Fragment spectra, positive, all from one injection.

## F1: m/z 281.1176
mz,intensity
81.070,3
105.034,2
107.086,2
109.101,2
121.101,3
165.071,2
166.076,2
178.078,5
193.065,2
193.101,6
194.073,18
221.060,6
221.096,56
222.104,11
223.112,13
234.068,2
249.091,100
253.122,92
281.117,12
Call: The ion is C18H17O3+. tR 10.1 min.

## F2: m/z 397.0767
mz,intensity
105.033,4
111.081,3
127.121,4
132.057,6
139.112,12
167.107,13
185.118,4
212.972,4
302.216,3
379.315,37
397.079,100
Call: Not annotated. tR 10.4 min.

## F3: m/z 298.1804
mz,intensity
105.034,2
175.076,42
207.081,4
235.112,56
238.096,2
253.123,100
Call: The ion is C19H24NO2+. tR 9.9 min.

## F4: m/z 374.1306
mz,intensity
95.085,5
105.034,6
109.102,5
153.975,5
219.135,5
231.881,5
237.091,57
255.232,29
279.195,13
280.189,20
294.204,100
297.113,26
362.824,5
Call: Unassigned. tR 9.8 min.

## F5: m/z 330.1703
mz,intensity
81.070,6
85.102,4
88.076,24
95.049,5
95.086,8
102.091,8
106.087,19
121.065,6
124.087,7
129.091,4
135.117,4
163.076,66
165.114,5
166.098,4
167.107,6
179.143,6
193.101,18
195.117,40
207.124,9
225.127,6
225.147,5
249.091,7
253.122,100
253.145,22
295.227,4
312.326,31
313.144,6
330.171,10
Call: The ion is C19H24NO4+. tR 10.0 min.

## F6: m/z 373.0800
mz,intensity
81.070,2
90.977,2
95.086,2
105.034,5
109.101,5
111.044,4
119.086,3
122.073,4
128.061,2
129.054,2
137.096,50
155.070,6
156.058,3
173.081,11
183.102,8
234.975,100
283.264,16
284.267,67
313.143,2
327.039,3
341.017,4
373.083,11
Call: Unassigned. tR 10.2 min.

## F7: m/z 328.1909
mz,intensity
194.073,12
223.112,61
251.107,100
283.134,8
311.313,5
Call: Fragment formulas: 251.107 C17H15O2+, 223.112 C16H15O+. The ion is C20H26NO3+. tR 10.2 min.

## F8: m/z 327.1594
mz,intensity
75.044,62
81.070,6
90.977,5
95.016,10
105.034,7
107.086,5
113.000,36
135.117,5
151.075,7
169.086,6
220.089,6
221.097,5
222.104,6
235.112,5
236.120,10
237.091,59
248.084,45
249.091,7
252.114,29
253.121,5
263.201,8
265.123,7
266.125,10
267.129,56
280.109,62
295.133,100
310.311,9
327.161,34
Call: Likely formula C20H22O4 ([M+H]+, ion C20H23O4+). tR 10.5 min.

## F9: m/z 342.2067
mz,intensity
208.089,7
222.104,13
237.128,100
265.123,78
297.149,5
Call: The ion is C21H28NO3+. tR 10.4 min.

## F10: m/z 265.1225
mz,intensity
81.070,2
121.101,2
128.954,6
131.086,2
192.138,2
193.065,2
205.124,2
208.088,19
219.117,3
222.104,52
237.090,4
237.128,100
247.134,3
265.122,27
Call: The ion is C18H17O2+. tR 10.4 min.

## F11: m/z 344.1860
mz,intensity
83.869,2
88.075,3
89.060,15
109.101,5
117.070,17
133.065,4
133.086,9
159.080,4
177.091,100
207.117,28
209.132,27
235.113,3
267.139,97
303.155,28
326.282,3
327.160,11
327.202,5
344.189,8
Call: The ion is C20H26NO4+. tR 10.1 min.

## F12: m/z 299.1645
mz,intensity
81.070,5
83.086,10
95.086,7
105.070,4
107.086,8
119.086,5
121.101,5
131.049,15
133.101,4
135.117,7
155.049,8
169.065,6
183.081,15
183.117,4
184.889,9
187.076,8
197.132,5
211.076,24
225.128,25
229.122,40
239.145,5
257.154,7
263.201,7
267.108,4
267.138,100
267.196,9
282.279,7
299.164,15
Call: The ion is C19H23O3+. tR 10.1 min.

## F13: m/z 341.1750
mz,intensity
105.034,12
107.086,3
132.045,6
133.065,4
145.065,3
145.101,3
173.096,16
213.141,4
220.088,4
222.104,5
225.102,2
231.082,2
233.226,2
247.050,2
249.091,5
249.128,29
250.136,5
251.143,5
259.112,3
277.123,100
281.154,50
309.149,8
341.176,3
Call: Peaks explained: 281.154 C19H21O2+, 277.123 C19H17O2+, 249.128 C18H17O+, 173.096 C12H13O+. The ion is C21H25O4+. tR 10.5 min.

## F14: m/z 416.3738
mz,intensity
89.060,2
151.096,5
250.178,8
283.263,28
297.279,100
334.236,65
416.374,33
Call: Peaks explained: 297.279 C19H37O2+, 283.263 C18H35O2+, 151.096 C6H15O4+. The ion is C24H50NO4+. tR 10.3 min.

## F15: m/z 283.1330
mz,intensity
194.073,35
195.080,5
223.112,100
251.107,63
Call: Fragments: 251.107 C17H15O2+, 223.112 C16H15O+, 195.080 C14H11O+. Likely formula C18H18O3 ([M+H]+, ion C18H19O3+). tR 10.2 min.

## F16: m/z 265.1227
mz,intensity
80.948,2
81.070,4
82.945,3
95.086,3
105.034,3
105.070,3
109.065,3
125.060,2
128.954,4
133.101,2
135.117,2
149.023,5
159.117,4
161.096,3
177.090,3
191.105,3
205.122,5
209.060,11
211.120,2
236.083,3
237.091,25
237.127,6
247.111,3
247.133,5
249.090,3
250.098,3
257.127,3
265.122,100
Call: Assigned ions: 237.127 C17H17O+, 237.091 C16H13O2+, 209.060 C14H9O2+. The ion is C18H17O2+. Likely class: Anthracenes. tR 10.0 min.

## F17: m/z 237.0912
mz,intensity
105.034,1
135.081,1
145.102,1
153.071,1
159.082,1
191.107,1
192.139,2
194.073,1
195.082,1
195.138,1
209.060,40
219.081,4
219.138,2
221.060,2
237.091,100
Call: The ion is C16H13O2+. tR 10.2 min.

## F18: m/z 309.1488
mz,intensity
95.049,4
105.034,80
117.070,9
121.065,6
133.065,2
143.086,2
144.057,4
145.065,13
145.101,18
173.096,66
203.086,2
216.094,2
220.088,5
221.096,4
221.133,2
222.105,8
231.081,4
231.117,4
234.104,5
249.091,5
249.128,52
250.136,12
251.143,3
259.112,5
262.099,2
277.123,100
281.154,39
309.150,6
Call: The ion is C20H21O3+. tR 10.5 min.

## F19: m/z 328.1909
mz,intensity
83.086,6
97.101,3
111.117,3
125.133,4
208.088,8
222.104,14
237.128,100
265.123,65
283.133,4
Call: Peaks explained: 265.123 C18H17O2+, 237.128 C17H17O+, 83.086 C6H11+. Likely formula C20H22O3 ([M+NH4]+, ion C20H26NO3+). tR 9.8 min.

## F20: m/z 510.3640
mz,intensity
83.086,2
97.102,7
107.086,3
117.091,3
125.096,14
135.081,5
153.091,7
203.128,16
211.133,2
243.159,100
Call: Likely formula C25H48O9 ([M+NH4]+, ion C25H52NO9+). tR 10.1 min.

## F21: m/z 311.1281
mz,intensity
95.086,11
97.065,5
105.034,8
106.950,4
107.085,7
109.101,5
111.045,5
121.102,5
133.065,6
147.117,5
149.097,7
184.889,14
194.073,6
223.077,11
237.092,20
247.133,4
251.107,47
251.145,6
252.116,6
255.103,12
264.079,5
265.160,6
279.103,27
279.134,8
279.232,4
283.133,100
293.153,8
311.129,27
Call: The ion is C19H19O4+. tR 10.5 min.

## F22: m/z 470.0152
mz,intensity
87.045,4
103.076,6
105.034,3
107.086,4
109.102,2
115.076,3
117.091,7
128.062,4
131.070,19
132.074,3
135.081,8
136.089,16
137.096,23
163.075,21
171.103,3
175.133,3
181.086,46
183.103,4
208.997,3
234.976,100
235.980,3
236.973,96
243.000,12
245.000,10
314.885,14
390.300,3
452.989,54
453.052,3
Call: Not annotated. tR 10.5 min.

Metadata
Source given for the study: environmental samples
MS platform: Q Exactive
Study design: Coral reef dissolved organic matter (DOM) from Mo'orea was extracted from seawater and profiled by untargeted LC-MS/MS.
Method: Q Exactive LC-MS/MS, PPL extract
Setting: coral reef, Mo'orea
Material: seawater DOM (PPL extract)
Project: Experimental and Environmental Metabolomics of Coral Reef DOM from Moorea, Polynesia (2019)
